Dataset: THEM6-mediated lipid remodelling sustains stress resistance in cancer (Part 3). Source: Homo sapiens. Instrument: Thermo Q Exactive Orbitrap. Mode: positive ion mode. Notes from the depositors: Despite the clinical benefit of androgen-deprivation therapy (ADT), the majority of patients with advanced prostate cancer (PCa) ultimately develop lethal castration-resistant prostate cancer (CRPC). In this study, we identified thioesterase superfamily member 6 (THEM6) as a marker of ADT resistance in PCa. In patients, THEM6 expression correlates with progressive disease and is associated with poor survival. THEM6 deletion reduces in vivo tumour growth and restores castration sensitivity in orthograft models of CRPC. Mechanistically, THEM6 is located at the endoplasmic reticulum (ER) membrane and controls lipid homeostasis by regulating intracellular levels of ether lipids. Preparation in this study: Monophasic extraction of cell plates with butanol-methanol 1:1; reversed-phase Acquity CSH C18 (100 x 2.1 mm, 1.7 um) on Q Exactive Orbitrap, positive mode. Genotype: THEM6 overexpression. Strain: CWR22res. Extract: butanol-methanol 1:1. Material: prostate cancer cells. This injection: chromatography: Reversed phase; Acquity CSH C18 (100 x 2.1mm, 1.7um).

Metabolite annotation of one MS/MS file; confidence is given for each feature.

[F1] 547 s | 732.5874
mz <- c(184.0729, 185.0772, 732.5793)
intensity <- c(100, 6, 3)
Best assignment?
Lipid: PC O-33:1 (C41H82NO7P, [M+H]+).
Peaks: 732.5793 C41H83NO7P+ (precursor); 184.0729 C5H15NO4P+

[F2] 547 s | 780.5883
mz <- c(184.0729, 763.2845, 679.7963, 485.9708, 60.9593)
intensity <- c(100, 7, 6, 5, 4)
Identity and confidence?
Ion formula C45H83NO7P+; adduct and structure open. Class: Glycerophospholipids.
Peaks: 184.0729 C5H15NO4P+

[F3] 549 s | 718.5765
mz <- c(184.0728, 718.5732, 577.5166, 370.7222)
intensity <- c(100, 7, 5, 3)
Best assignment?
ether phosphatidylcholine; PC O-32:1; C40H80NO7P; [M+H]+.
Peaks: 718.5732 C40H81NO7P+ (precursor); 577.5166 C37H69O4+; 184.0728 C5H15NO4P+

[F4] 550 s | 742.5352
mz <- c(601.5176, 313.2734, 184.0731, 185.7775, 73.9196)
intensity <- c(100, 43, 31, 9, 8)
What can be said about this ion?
Ion formula C41H77NO8P+; adduct and structure open. Class: Glycerophospholipids.
Peaks: 601.5176 C39H69O4+; 313.2734 C19H37O3+; 184.0731 C5H15NO4P+

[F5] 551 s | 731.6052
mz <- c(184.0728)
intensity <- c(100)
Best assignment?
Level 3: SM 36:1;O2 | C41H83N2O6P | [M+H]+.
Peaks: 184.0728 C5H15NO4P+

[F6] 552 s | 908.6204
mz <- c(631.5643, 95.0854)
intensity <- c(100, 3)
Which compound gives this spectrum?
[M+NH4]+ of PI 38:2, C47H87O13P (rule-based lipid annotation).
Peaks: 631.5643 C41H75O4+

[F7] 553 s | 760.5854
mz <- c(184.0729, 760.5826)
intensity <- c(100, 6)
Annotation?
Likely formula C42H82NO8P ([M+H]+, ion C42H83NO8P+). Class: Glycerophospholipids.
Peaks: 760.5826 C42H83NO8P+ (precursor); 184.0729 C5H15NO4P+

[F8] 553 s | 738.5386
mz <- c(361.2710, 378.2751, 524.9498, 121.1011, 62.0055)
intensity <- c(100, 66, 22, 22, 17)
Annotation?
Ion formula C42H77NO7P+; adduct and structure open. Class: Glycerophospholipids.
Peaks: 378.2751 C19H41NO4P+; 361.2710 C23H37O3+; 121.1011 C9H13+

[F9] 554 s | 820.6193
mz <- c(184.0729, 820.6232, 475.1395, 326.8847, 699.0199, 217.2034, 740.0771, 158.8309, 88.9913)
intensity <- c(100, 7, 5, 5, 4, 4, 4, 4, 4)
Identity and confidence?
Level 3: PC O-40:6 | C48H86NO7P | [M+H]+. Only the total of carbons and double bonds is known.
Peaks: 820.6232 C48H87NO7P+ (precursor); 184.0729 C5H15NO4P+

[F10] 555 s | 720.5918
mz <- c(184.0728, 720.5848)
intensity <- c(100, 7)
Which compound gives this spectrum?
Level 3: PC O-32:0 | C40H82NO7P | [M+H]+. Sum composition; the individual chains are not resolved.
Peaks: 720.5848 C40H83NO7P+ (precursor); 184.0728 C5H15NO4P+

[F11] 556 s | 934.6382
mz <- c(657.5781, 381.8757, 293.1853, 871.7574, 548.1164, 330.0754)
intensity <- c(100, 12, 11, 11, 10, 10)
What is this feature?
Level 3: PI 40:3 | C49H89O13P | [M+NH4]+.
Peaks: 657.5781 C43H77O4+; 330.0754 C20H12NO4+

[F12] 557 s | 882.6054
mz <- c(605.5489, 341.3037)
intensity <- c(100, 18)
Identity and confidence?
Fragments are those of a phosphatidylinositol. Mass fits PI 36:1, C45H85O13P, as [M+NH4]+. Sum composition; the individual chains are not resolved.
Peaks: 605.5489 C39H73O4+; 341.3037 C21H41O3+

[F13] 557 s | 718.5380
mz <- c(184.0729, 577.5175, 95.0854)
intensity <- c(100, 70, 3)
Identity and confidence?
Ion formula C39H77NO8P+; adduct and structure open. Class: Glycerophospholipids.
Peaks: 577.5175 C37H69O4+; 184.0729 C5H15NO4P+

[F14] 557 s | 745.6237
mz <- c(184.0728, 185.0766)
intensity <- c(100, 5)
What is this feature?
Lipid: SM 37:1;O2 (C42H85N2O6P, [M+H]+).
Peaks: 184.0728 C5H15NO4P+

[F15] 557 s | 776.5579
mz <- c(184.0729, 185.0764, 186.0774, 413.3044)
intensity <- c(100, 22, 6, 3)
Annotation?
Ion formula C45H79NO7P+; adduct and structure open. Class: Glycerophospholipids.
Peaks: 184.0729 C5H15NO4P+

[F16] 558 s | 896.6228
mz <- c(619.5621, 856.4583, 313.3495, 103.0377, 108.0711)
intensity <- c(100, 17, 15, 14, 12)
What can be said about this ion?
Level 3: PI 37:1 | C46H87O13P | [M+NH4]+.
Peaks: 619.5621 C40H75O4+; 103.0377 C4H7O3+

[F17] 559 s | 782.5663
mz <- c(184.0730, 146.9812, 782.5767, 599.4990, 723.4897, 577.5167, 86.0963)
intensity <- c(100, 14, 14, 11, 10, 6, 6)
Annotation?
Ion formula C42H82NNaO8P+; adduct and structure open. Class: Glycerophospholipids.
Peaks: 723.4897 C39H73NaO8P+; 146.9812 C2H5NaO4P+; 86.0963 C5H12N+

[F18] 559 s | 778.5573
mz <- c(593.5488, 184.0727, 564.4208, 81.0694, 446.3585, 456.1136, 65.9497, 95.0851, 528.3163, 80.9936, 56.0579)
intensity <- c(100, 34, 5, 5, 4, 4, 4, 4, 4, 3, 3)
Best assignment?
Level 3: PS 35:0 | C41H80NO10P | [M+H]+.
Peaks: 593.5488 C38H73O4+; 95.0851 C7H11+; 81.0694 C6H9+

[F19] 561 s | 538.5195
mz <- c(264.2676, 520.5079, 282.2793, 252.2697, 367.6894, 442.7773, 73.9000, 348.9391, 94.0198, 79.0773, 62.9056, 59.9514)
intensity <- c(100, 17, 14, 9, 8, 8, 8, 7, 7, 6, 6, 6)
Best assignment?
Cer 18:1;O2/16:0, C34H67NO3, [M+H]+; ceramide by its class-specific fragments.
Peaks: 520.5079 C34H66NO2+; 282.2793 C18H36NO+; 264.2676 C18H34N+

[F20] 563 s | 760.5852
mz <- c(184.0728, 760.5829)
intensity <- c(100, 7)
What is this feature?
Likely formula C42H82NO8P ([M+H]+, ion C42H83NO8P+). Class: Glycerophospholipids.
Peaks: 760.5829 C42H83NO8P+ (precursor); 184.0728 C5H15NO4P+
